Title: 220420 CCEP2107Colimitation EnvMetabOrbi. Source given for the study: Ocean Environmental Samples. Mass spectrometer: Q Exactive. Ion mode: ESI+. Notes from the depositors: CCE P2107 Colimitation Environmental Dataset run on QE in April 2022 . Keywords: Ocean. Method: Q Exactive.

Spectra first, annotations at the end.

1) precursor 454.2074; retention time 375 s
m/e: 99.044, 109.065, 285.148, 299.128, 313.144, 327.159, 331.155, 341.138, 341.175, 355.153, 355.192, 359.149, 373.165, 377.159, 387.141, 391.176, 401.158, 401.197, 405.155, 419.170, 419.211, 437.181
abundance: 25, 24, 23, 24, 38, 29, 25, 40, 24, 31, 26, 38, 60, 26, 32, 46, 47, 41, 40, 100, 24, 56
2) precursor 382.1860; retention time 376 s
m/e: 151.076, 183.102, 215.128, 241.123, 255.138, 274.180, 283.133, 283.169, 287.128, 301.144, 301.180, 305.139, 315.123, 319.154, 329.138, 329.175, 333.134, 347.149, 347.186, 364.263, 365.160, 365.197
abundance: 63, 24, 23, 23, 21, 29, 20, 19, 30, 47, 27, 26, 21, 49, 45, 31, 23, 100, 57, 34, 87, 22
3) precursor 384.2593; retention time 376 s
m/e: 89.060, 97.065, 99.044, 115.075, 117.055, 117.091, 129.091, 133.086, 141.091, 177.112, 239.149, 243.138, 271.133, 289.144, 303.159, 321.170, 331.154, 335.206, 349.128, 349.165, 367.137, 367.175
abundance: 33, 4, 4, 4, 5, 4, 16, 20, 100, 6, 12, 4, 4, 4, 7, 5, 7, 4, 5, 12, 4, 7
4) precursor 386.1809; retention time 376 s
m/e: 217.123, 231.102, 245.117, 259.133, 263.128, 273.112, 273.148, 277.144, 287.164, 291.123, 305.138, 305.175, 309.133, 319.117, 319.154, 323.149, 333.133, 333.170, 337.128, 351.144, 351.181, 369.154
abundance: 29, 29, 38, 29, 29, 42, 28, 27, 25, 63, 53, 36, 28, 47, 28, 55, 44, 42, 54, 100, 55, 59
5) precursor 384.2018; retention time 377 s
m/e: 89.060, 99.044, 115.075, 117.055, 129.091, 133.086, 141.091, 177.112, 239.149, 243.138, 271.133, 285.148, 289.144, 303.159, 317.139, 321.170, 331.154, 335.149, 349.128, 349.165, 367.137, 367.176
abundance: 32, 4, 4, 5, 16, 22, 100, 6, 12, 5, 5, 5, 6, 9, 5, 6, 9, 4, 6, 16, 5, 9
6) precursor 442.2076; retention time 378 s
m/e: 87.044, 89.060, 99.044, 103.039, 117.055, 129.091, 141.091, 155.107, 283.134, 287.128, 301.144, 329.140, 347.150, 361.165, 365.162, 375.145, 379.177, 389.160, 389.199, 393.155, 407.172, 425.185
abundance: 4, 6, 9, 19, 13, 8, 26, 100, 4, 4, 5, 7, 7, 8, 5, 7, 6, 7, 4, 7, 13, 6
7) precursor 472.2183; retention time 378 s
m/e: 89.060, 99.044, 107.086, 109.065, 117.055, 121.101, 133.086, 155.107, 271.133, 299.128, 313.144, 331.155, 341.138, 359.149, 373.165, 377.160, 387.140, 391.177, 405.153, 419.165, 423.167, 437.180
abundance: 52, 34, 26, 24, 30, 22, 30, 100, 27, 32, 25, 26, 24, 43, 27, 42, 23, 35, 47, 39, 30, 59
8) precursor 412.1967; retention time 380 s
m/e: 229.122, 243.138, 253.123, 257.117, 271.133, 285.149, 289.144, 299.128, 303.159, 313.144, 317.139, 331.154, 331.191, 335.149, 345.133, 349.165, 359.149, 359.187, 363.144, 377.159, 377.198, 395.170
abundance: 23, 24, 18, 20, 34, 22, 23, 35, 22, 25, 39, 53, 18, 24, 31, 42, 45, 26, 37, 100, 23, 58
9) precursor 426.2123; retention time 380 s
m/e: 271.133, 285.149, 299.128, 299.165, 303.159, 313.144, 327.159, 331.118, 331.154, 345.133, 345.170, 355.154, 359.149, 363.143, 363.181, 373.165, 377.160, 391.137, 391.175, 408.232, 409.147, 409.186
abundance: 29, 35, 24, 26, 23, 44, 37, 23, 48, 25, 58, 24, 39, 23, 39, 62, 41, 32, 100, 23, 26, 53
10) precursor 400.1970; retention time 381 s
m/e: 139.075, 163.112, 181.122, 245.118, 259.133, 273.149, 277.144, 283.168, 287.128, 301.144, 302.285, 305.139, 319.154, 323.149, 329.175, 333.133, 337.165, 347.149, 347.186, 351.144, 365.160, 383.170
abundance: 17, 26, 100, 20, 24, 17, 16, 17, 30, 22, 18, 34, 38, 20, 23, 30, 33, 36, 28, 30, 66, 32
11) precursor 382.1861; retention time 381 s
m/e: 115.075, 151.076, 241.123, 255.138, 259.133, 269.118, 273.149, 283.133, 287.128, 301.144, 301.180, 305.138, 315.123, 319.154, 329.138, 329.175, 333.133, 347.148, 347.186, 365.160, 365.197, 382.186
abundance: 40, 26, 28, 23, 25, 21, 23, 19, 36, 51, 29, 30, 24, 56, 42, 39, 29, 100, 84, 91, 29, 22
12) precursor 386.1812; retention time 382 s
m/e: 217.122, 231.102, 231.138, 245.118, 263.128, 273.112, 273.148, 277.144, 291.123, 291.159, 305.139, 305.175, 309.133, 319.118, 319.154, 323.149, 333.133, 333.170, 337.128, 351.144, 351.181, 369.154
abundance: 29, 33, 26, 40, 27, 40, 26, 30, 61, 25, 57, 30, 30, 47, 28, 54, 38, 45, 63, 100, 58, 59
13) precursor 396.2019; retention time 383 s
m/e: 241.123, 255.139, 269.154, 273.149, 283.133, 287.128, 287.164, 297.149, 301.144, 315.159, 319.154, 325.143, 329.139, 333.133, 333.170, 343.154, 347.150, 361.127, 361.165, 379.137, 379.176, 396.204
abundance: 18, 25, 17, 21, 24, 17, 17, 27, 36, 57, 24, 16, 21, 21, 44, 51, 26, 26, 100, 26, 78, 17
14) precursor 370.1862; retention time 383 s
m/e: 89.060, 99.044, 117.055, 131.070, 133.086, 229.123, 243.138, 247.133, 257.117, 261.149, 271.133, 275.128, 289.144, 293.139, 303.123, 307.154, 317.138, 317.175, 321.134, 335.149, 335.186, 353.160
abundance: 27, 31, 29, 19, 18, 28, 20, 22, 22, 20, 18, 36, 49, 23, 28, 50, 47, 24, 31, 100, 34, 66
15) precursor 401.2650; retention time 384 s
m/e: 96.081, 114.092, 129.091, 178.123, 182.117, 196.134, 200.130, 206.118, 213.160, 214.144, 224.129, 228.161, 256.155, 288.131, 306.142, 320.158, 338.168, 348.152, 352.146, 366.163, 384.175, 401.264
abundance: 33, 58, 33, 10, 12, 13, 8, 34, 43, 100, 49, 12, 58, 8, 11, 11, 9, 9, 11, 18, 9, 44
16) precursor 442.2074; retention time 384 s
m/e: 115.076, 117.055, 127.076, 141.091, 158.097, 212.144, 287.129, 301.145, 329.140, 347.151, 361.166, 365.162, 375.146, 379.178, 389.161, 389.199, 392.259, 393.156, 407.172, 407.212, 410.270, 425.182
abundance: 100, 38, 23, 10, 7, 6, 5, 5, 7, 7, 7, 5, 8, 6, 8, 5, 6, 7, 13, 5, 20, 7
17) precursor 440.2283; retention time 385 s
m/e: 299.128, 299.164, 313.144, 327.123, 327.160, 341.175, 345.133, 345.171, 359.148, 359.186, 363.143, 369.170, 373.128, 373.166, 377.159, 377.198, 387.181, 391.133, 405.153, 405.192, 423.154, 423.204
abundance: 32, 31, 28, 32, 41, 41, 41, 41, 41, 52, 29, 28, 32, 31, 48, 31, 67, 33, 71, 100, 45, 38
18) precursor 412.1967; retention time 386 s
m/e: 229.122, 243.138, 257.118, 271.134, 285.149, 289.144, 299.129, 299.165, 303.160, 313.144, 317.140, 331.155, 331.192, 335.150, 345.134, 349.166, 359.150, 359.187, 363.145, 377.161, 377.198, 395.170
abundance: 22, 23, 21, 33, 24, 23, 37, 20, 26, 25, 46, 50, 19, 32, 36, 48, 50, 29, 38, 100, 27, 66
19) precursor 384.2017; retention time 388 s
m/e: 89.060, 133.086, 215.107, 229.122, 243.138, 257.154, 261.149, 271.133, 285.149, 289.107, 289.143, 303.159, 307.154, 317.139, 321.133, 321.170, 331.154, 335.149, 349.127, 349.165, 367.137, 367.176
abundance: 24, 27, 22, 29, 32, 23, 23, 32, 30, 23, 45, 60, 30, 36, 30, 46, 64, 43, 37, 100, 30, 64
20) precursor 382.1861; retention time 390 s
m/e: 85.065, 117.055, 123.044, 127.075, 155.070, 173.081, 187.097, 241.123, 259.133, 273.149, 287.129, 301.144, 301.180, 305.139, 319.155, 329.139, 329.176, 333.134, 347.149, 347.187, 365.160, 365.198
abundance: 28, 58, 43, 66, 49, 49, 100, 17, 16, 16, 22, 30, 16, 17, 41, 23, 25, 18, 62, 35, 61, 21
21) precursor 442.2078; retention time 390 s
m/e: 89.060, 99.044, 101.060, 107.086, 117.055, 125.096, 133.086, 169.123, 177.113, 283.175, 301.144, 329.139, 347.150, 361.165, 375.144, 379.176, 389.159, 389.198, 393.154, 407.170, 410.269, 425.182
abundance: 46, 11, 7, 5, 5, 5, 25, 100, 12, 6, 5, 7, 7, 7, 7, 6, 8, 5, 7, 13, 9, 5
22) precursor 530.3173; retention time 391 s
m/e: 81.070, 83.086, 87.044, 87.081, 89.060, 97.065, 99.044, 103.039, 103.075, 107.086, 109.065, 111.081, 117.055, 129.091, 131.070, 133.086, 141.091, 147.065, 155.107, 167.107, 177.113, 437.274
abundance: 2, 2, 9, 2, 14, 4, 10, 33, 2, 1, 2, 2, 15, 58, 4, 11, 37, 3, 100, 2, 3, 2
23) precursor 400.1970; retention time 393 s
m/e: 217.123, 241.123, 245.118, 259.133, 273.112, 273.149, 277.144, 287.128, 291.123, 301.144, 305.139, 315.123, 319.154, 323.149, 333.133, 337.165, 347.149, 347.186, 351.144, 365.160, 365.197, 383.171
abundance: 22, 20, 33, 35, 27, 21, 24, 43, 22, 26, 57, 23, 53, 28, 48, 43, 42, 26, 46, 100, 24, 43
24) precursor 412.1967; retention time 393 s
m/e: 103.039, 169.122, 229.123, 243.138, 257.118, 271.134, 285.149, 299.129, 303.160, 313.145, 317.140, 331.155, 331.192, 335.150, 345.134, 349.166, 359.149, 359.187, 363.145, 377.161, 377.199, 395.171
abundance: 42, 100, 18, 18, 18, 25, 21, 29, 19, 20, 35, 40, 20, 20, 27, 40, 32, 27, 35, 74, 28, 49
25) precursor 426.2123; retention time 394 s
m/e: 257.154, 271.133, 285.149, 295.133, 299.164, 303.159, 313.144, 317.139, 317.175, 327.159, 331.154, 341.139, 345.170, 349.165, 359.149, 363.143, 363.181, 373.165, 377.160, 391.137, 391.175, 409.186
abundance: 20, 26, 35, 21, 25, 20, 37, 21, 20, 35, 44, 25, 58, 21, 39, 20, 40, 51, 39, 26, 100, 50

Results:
1 (454.2074): Likely formula C22H28O9 ([M+NH4]+, ion C22H32NO9+).
Peak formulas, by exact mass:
- 99.044 C5H7O2+
- 109.065 C7H9O+
- 285.148 C18H21O3+
- 313.144 C19H21O4+
- 327.159 C20H23O4+
- 331.155 C19H23O5+
- 341.138 C20H21O5+
- 341.175 C21H25O4+
- 355.153 C21H23O5+ (loss of CH9NO4)
- 359.149 C20H23O6+ (loss of C2H9NO3)
- 373.165 C21H25O6+ (loss of CH7NO3)
- 377.159 C20H25O7+ (loss of C2H7NO2)
- 391.176 C21H27O7+ (loss of CH5NO2)
- 405.155 C21H25O8+ (loss of CH7NO)
- 419.170 C22H27O8+ (loss of H2O + NH3)
- 437.181 C22H29O9+ (loss of NH3)
2 (382.1860): The ion is C19H28NO7+.
Peak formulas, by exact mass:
- 151.076 C9H11O2+
- 183.102 C10H15O3+
- 215.128 C11H19O4+
- 241.123 C16H17O2+
- 255.138 C17H19O2+
- 274.180 C17H24NO2+
- 283.133 C18H19O3+ (loss of CH9NO4)
- 287.128 C17H19O4+ (loss of C2H9NO3)
- 301.144 C18H21O4+ (loss of CH7NO3)
- 305.139 C17H21O5+ (loss of C2H7NO2)
- 315.123 C18H19O5+ (loss of CH9NO2)
- 319.154 C18H23O5+ (loss of CH5NO2)
- 329.138 C19H21O5+ (loss of 2 H2O + NH3)
- 333.134 C18H21O6+ (loss of CH7NO)
- 347.149 C19H23O6+ (loss of H2O + NH3)
- 365.160 C19H25O7+ (loss of NH3)
3 (384.2593): Likely formula C17H34O8 ([M+NH4]+, ion C17H38NO8+). (p = 0.99).
Peak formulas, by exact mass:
- 89.060 C4H9O2+
- 99.044 C5H7O2+
- 115.075 C6H11O2+
- 117.055 C5H9O3+
- 129.091 C7H13O2+
- 133.086 C6H13O3+
- 141.091 C8H13O2+
- 177.112 C8H17O4+
- 239.149 C10H23O6+
4 (386.1809): Likely formula C18H24O8 ([M+NH4]+, ion C18H28NO8+).
Peak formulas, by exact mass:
- 217.123 C14H17O2+
- 245.117 C15H17O3+
- 259.133 C16H19O3+
- 263.128 C15H19O4+
- 273.112 C16H17O4+
- 273.148 C17H21O3+
- 277.144 C16H21O4+
- 291.123 C16H19O5+ (loss of C2H9NO3)
- 305.138 C17H21O5+ (loss of CH7NO3)
- 309.133 C16H21O6+ (loss of C2H7NO2)
- 319.117 C17H19O6+ (loss of CH9NO2)
- 323.149 C17H23O6+ (loss of CH5NO2)
- 333.133 C18H21O6+ (loss of 2 H2O + NH3)
- 337.128 C17H21O7+ (loss of CH7NO)
- 351.144 C18H23O7+ (loss of H2O + NH3)
- 369.154 C18H25O8+ (loss of NH3)
5 (384.2018): Likely formula C19H26O7 ([M+NH4]+, ion C19H30NO7+). (p = 0.98).
Peak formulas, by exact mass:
- 89.060 C4H9O2+
- 99.044 C5H7O2+
- 115.075 C6H11O2+
- 117.055 C5H9O3+
- 129.091 C7H13O2+
- 133.086 C6H13O3+
- 141.091 C8H13O2+
- 177.112 C8H17O4+
- 239.149 C10H23O6+
- 243.138 C16H19O2+
- 271.133 C17H19O3+
- 285.148 C18H21O3+ (loss of CH9NO4)
- 289.144 C17H21O4+ (loss of C2H9NO3)
- 303.159 C18H23O4+ (loss of CH7NO3)
- 317.139 C18H21O5+ (loss of CH9NO2)
- 321.170 C18H25O5+ (loss of CH5NO2)
- 331.154 C19H23O5+ (loss of 2 H2O + NH3)
- 335.149 C18H23O6+ (loss of CH7NO)
- 349.165 C19H25O6+ (loss of H2O + NH3)
- 367.176 C19H27O7+ (loss of NH3)
6 (442.2076): Likely formula C21H28O9 ([M+NH4]+, ion C21H32NO9+).
Peak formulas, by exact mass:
- 87.044 C4H7O2+
- 89.060 C4H9O2+
- 99.044 C5H7O2+
- 103.039 C4H7O3+
- 117.055 C5H9O3+
- 129.091 C7H13O2+
- 141.091 C8H13O2+
- 155.107 C9H15O2+
- 283.134 C18H19O3+
- 301.144 C18H21O4+
- 329.140 C19H21O5+
- 361.165 C20H25O6+ (loss of CH7NO3)
- 375.145 C20H23O7+ (loss of CH9NO2)
- 389.160 C21H25O7+ (loss of 2 H2O + NH3)
- 393.155 C20H25O8+ (loss of CH7NO)
7 (472.2183): Likely formula C22H30O10 ([M+NH4]+, ion C22H34NO10+).
Peak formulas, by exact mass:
- 89.060 C4H9O2+
- 99.044 C5H7O2+
- 107.086 C8H11+
- 109.065 C7H9O+
- 117.055 C5H9O3+
- 121.101 C9H13+
- 133.086 C6H13O3+
- 155.107 C9H15O2+
- 313.144 C19H21O4+
- 331.155 C19H23O5+
- 341.138 C20H21O5+
- 359.149 C20H23O6+
- 373.165 C21H25O6+ (loss of CH9NO4)
- 377.160 C20H25O7+ (loss of C2H9NO3)
- 423.167 C21H27O9+ (loss of CH7NO)
- 437.180 C22H29O9+ (loss of H2O + NH3)
8 (412.1967): Likely formula C20H26O8 ([M+NH4]+, ion C20H30NO8+). (p = 0.96).
Peak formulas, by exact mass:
- 229.122 C15H17O2+
- 243.138 C16H19O2+
- 253.123 C17H17O2+
- 271.133 C17H19O3+
- 285.149 C18H21O3+
- 289.144 C17H21O4+
- 299.128 C18H19O4+
- 303.159 C18H23O4+
- 313.144 C19H21O4+ (loss of CH9NO4)
- 317.139 C18H21O5+ (loss of C2H9NO3)
- 331.154 C19H23O5+ (loss of CH7NO3)
- 335.149 C18H23O6+ (loss of C2H7NO2)
- 345.133 C19H21O6+ (loss of CH9NO2)
- 349.165 C19H25O6+ (loss of CH5NO2)
- 359.149 C20H23O6+ (loss of 2 H2O + NH3)
- 363.144 C19H23O7+ (loss of CH7NO)
- 377.159 C20H25O7+ (loss of H2O + NH3)
- 395.170 C20H27O8+ (loss of NH3)
9 (426.2123): Likely formula C21H28O8 ([M+NH4]+, ion C21H32NO8+).
Peak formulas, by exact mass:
- 285.149 C18H21O3+
- 299.128 C18H19O4+
- 299.165 C19H23O3+
- 303.159 C18H23O4+
- 313.144 C19H21O4+
- 327.159 C20H23O4+ (loss of CH9NO4)
- 331.118 C18H19O6+ (loss of C3H13NO2)
- 331.154 C19H23O5+ (loss of C2H9NO3)
- 345.133 C19H21O6+ (loss of C2H11NO2)
- 345.170 C20H25O5+ (loss of CH7NO3)
- 355.154 C21H23O5+ (loss of H9NO3)
- 359.149 C20H23O6+ (loss of CH9NO2)
- 363.181 C20H27O6+ (loss of CH5NO2)
- 373.165 C21H25O6+ (loss of 2 H2O + NH3)
- 377.160 C20H25O7+ (loss of CH7NO)
- 391.175 C21H27O7+ (loss of H2O + NH3)
- 409.186 C21H29O8+ (loss of NH3)
10 (400.1970): Likely formula C19H26O8 ([M+NH4]+, ion C19H30NO8+).
Peak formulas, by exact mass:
- 139.075 C8H11O2+
- 163.112 C11H15O+
- 181.122 C11H17O2+
- 259.133 C16H19O3+
- 273.149 C17H21O3+
- 277.144 C16H21O4+
- 287.128 C17H19O4+
- 301.144 C18H21O4+ (loss of CH9NO4)
- 305.139 C17H21O5+ (loss of C2H9NO3)
- 319.154 C18H23O5+ (loss of CH7NO3)
- 323.149 C17H23O6+ (loss of C2H7NO2)
- 333.133 C18H21O6+ (loss of CH9NO2)
- 337.165 C18H25O6+ (loss of CH5NO2)
- 347.149 C19H23O6+ (loss of 2 H2O + NH3)
- 351.144 C18H23O7+ (loss of CH7NO)
- 365.160 C19H25O7+ (loss of H2O + NH3)
- 383.170 C19H27O8+ (loss of NH3)
11 (382.1861): Likely formula C19H24O7 ([M+NH4]+, ion C19H28NO7+). (p = 0.95).
Peak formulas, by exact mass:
- 115.075 C6H11O2+
- 151.076 C9H11O2+
- 241.123 C16H17O2+
- 255.138 C17H19O2+
- 259.133 C16H19O3+
- 269.118 C17H17O3+
- 273.149 C17H21O3+
- 283.133 C18H19O3+ (loss of CH9NO4)
- 287.128 C17H19O4+ (loss of C2H9NO3)
- 301.144 C18H21O4+ (loss of CH7NO3)
- 305.138 C17H21O5+ (loss of C2H7NO2)
- 315.123 C18H19O5+ (loss of CH9NO2)
- 319.154 C18H23O5+ (loss of CH5NO2)
- 329.138 C19H21O5+ (loss of 2 H2O + NH3)
- 333.133 C18H21O6+ (loss of CH7NO)
- 347.148 C19H23O6+ (loss of H2O + NH3)
- 365.160 C19H25O7+ (loss of NH3)
- 382.186 C19H28NO7+ (precursor)
12 (386.1812): Likely formula C18H24O8 ([M+NH4]+, ion C18H28NO8+).
Peak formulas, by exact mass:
- 217.122 C14H17O2+
- 231.138 C15H19O2+
- 245.118 C15H17O3+
- 263.128 C15H19O4+
- 273.112 C16H17O4+
- 273.148 C17H21O3+
- 277.144 C16H21O4+
- 291.123 C16H19O5+ (loss of C2H9NO3)
- 291.159 C17H23O4+ (loss of CH5NO4)
- 305.139 C17H21O5+ (loss of CH7NO3)
- 309.133 C16H21O6+ (loss of C2H7NO2)
- 319.118 C17H19O6+ (loss of CH9NO2)
- 323.149 C17H23O6+ (loss of CH5NO2)
- 333.133 C18H21O6+ (loss of 2 H2O + NH3)
- 337.128 C17H21O7+ (loss of CH7NO)
- 351.144 C18H23O7+ (loss of H2O + NH3)
- 369.154 C18H25O8+ (loss of NH3)
13 (396.2019): Likely formula C20H26O7 ([M+NH4]+, ion C20H30NO7+). (p = 0.99).
Peak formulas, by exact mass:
- 255.139 C17H19O2+
- 269.154 C18H21O2+
- 273.149 C17H21O3+
- 283.133 C18H19O3+
- 287.128 C17H19O4+
- 287.164 C18H23O3+
- 297.149 C19H21O3+ (loss of CH9NO4)
- 301.144 C18H21O4+ (loss of C2H9NO3)
- 315.159 C19H23O4+ (loss of CH7NO3)
- 319.154 C18H23O5+ (loss of C2H7NO2)
- 325.143 C20H21O4+ (loss of H9NO3)
- 329.139 C19H21O5+ (loss of CH9NO2)
- 333.133 C18H21O6+ (loss of C2H9NO)
- 333.170 C19H25O5+ (loss of CH5NO2)
- 343.154 C20H23O5+ (loss of 2 H2O + NH3)
- 347.150 C19H23O6+ (loss of CH7NO)
- 361.165 C20H25O6+ (loss of H2O + NH3)
- 379.176 C20H27O7+ (loss of NH3)
- 396.204 C20H30NO7+ (precursor)
14 (370.1862): Likely formula C18H24O7 ([M+NH4]+, ion C18H28NO7+). (p = 0.96).
Peak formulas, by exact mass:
- 89.060 C4H9O2+
- 99.044 C5H7O2+
- 117.055 C5H9O3+
- 131.070 C6H11O3+
- 133.086 C6H13O3+
- 229.123 C15H17O2+
- 243.138 C16H19O2+
- 247.133 C15H19O3+
- 257.117 C16H17O3+
- 261.149 C16H21O3+
- 271.133 C17H19O3+ (loss of CH9NO4)
- 275.128 C16H19O4+ (loss of C2H9NO3)
- 289.144 C17H21O4+ (loss of CH7NO3)
- 293.139 C16H21O5+ (loss of C2H7NO2)
- 303.123 C17H19O5+ (loss of CH9NO2)
- 307.154 C17H23O5+ (loss of CH5NO2)
- 317.138 C18H21O5+ (loss of 2 H2O + NH3)
- 321.134 C17H21O6+ (loss of CH7NO)
- 335.149 C18H23O6+ (loss of H2O + NH3)
- 353.160 C18H25O7+ (loss of NH3)
15 (401.2650): Likely formula C20H36N2O6 ([M+H]+, ion C20H37N2O6+). Class: Fatty Acyls.
Ranked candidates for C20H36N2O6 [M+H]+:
- COC(=O)CCCCCNC(=O)CCCCC(=O)NCCCCCC(=O)OC: 0.50
- something else: 0.50
Peak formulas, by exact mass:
- 96.081 C6H10N+
- 114.092 C6H12NO+
- 129.091 C7H13O2+
- 178.123 C11H16NO+
- 182.117 C10H16NO2+
- 196.134 C11H18NO2+
- 206.118 C12H16NO2+
- 213.160 C11H21N2O2+
- 214.144 C11H20NO3+
- 224.129 C12H18NO3+
- 228.161 C12H22NO3+
- 256.155 C13H22NO4+
- 401.264 C20H37N2O6+ (precursor)
16 (442.2074): Likely formula C21H28O9 ([M+NH4]+, ion C21H32NO9+).
Peak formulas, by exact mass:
- 115.076 C6H11O2+
- 117.055 C5H9O3+
- 127.076 C7H11O2+
- 141.091 C8H13O2+
- 158.097 C11H12N+
- 212.144 C15H18N+
- 393.156 C20H25O8+ (loss of CH7NO)
- 425.182 C21H29O9+ (loss of NH3)
17 (440.2283): Likely formula C22H30O8 ([M+NH4]+, ion C22H34NO8+).
Peak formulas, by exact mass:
- 299.164 C19H23O3+
- 313.144 C19H21O4+
- 327.123 C19H19O5+
- 327.160 C20H23O4+
- 341.175 C21H25O4+ (loss of CH9NO4)
- 345.133 C19H21O6+ (loss of C3H13NO2)
- 345.171 C20H25O5+ (loss of C2H9NO3)
- 359.148 C20H23O6+ (loss of C2H11NO2)
- 359.186 C21H27O5+ (loss of CH7NO3)
- 363.143 C19H23O7+ (loss of C3H11NO)
- 369.170 C22H25O5+ (loss of H9NO3)
- 373.166 C21H25O6+ (loss of CH9NO2)
- 377.159 C20H25O7+ (loss of C2H9NO)
- 387.181 C22H27O6+ (loss of 2 H2O + NH3)
- 405.192 C22H29O7+ (loss of H2O + NH3)
18 (412.1967): Likely formula C20H26O8 ([M+NH4]+, ion C20H30NO8+). (p = 0.91).
Peak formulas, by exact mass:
- 229.122 C15H17O2+
- 243.138 C16H19O2+
- 271.134 C17H19O3+
- 285.149 C18H21O3+
- 289.144 C17H21O4+
- 299.129 C18H19O4+
- 299.165 C19H23O3+
- 303.160 C18H23O4+
- 313.144 C19H21O4+ (loss of CH9NO4)
- 317.140 C18H21O5+ (loss of C2H9NO3)
- 331.155 C19H23O5+ (loss of CH7NO3)
- 335.150 C18H23O6+ (loss of C2H7NO2)
- 345.134 C19H21O6+ (loss of CH9NO2)
- 359.150 C20H23O6+ (loss of 2 H2O + NH3)
- 363.145 C19H23O7+ (loss of CH7NO)
- 377.161 C20H25O7+ (loss of H2O + NH3)
- 395.170 C20H27O8+ (loss of NH3)
19 (384.2017): Likely formula C19H26O7 ([M+NH4]+, ion C19H30NO7+). (p = 0.98).
Peak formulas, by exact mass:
- 89.060 C4H9O2+
- 133.086 C6H13O3+
- 243.138 C16H19O2+
- 257.154 C17H21O2+
- 261.149 C16H21O3+
- 271.133 C17H19O3+
- 285.149 C18H21O3+ (loss of CH9NO4)
- 289.107 C16H17O5+ (loss of C3H13NO2)
- 289.143 C17H21O4+ (loss of C2H9NO3)
- 303.159 C18H23O4+ (loss of CH7NO3)
- 307.154 C17H23O5+ (loss of C2H7NO2)
- 317.139 C18H21O5+ (loss of CH9NO2)
- 321.133 C17H21O6+ (loss of C2H9NO)
- 321.170 C18H25O5+ (loss of CH5NO2)
- 331.154 C19H23O5+ (loss of 2 H2O + NH3)
- 335.149 C18H23O6+ (loss of CH7NO)
- 349.165 C19H25O6+ (loss of H2O + NH3)
- 367.176 C19H27O7+ (loss of NH3)
20 (382.1861): Likely formula C19H24O7 ([M+NH4]+, ion C19H28NO7+). (p = 1.00).
Peak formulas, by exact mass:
- 85.065 C5H9O+
- 117.055 C5H9O3+
- 123.044 C7H7O2+
- 127.075 C7H11O2+
- 155.070 C8H11O3+
- 173.081 C8H13O4+
- 187.097 C9H15O4+
- 241.123 C16H17O2+
- 259.133 C16H19O3+
- 273.149 C17H21O3+
- 287.129 C17H19O4+ (loss of C2H9NO3)
- 301.144 C18H21O4+ (loss of CH7NO3)
- 305.139 C17H21O5+ (loss of C2H7NO2)
- 319.155 C18H23O5+ (loss of CH5NO2)
- 329.139 C19H21O5+ (loss of 2 H2O + NH3)
- 333.134 C18H21O6+ (loss of CH7NO)
- 347.149 C19H23O6+ (loss of H2O + NH3)
- 365.160 C19H25O7+ (loss of NH3)
21 (442.2078): Likely formula C21H28O9 ([M+NH4]+, ion C21H32NO9+). (p = 0.97).
Peak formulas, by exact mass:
- 89.060 C4H9O2+
- 99.044 C5H7O2+
- 101.060 C5H9O2+
- 107.086 C8H11+
- 117.055 C5H9O3+
- 125.096 C8H13O+
- 133.086 C6H13O3+
- 169.123 C10H17O2+
- 177.113 C8H17O4+
- 283.175 C12H27O7+
- 301.144 C18H21O4+
- 329.139 C19H21O5+
- 347.150 C19H23O6+ (loss of C2H9NO3)
- 361.165 C20H25O6+ (loss of CH7NO3)
- 375.144 C20H23O7+ (loss of CH9NO2)
- 379.176 C20H27O7+ (loss of CH5NO2)
- 389.159 C21H25O7+ (loss of 2 H2O + NH3)
- 393.154 C20H25O8+ (loss of CH7NO)
- 407.170 C21H27O8+ (loss of H2O + NH3)
- 425.182 C21H29O9+ (loss of NH3)
22 (530.3173): Likely formula C23H44O12 ([M+NH4]+, ion C23H48NO12+). (p = 0.97).
Peak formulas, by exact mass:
- 87.044 C4H7O2+
- 89.060 C4H9O2+
- 97.065 C6H9O+
- 99.044 C5H7O2+
- 103.039 C4H7O3+
- 117.055 C5H9O3+
- 129.091 C7H13O2+
- 133.086 C6H13O3+
- 141.091 C8H13O2+
- 155.107 C9H15O2+
23 (400.1970): Likely formula C19H26O8 ([M+NH4]+, ion C19H30NO8+).
Peak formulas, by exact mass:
- 217.123 C14H17O2+
- 241.123 C16H17O2+
- 259.133 C16H19O3+
- 273.112 C16H17O4+
- 273.149 C17H21O3+
- 277.144 C16H21O4+
- 287.128 C17H19O4+
- 291.123 C16H19O5+
- 301.144 C18H21O4+ (loss of CH9NO4)
- 305.139 C17H21O5+ (loss of C2H9NO3)
- 315.123 C18H19O5+ (loss of CH11NO3)
- 319.154 C18H23O5+ (loss of CH7NO3)
- 323.149 C17H23O6+ (loss of C2H7NO2)
- 333.133 C18H21O6+ (loss of CH9NO2)
- 337.165 C18H25O6+ (loss of CH5NO2)
- 347.149 C19H23O6+ (loss of 2 H2O + NH3)
- 351.144 C18H23O7+ (loss of CH7NO)
- 365.160 C19H25O7+ (loss of H2O + NH3)
- 383.171 C19H27O8+ (loss of NH3)
24 (412.1967): Likely formula C20H26O8 ([M+NH4]+, ion C20H30NO8+).
Peak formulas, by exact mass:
- 103.039 C4H7O3+
- 169.122 C10H17O2+
- 229.123 C15H17O2+
- 243.138 C16H19O2+
- 271.134 C17H19O3+
- 285.149 C18H21O3+
- 299.129 C18H19O4+
- 313.145 C19H21O4+ (loss of CH9NO4)
- 317.140 C18H21O5+ (loss of C2H9NO3)
- 331.155 C19H23O5+ (loss of CH7NO3)
- 335.150 C18H23O6+ (loss of C2H7NO2)
- 345.134 C19H21O6+ (loss of CH9NO2)
- 349.166 C19H25O6+ (loss of CH5NO2)
- 359.149 C20H23O6+ (loss of 2 H2O + NH3)
- 363.145 C19H23O7+ (loss of CH7NO)
- 377.161 C20H25O7+ (loss of H2O + NH3)
- 395.171 C20H27O8+ (loss of NH3)
25 (426.2123): Likely formula C21H28O8 ([M+NH4]+, ion C21H32NO8+).
Peak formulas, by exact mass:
- 257.154 C17H21O2+
- 285.149 C18H21O3+
- 295.133 C19H19O3+
- 299.164 C19H23O3+
- 303.159 C18H23O4+
- 313.144 C19H21O4+
- 317.139 C18H21O5+
- 317.175 C19H25O4+
- 327.159 C20H23O4+ (loss of CH9NO4)
- 331.154 C19H23O5+ (loss of C2H9NO3)
- 341.139 C20H21O5+ (loss of CH11NO3)
- 345.170 C20H25O5+ (loss of CH7NO3)
- 349.165 C19H25O6+ (loss of C2H7NO2)
- 359.149 C20H23O6+ (loss of CH9NO2)
- 363.181 C20H27O6+ (loss of CH5NO2)
- 373.165 C21H25O6+ (loss of 2 H2O + NH3)
- 377.160 C20H25O7+ (loss of CH7NO)
- 391.175 C21H27O7+ (loss of H2O + NH3)
- 409.186 C21H29O8+ (loss of NH3)
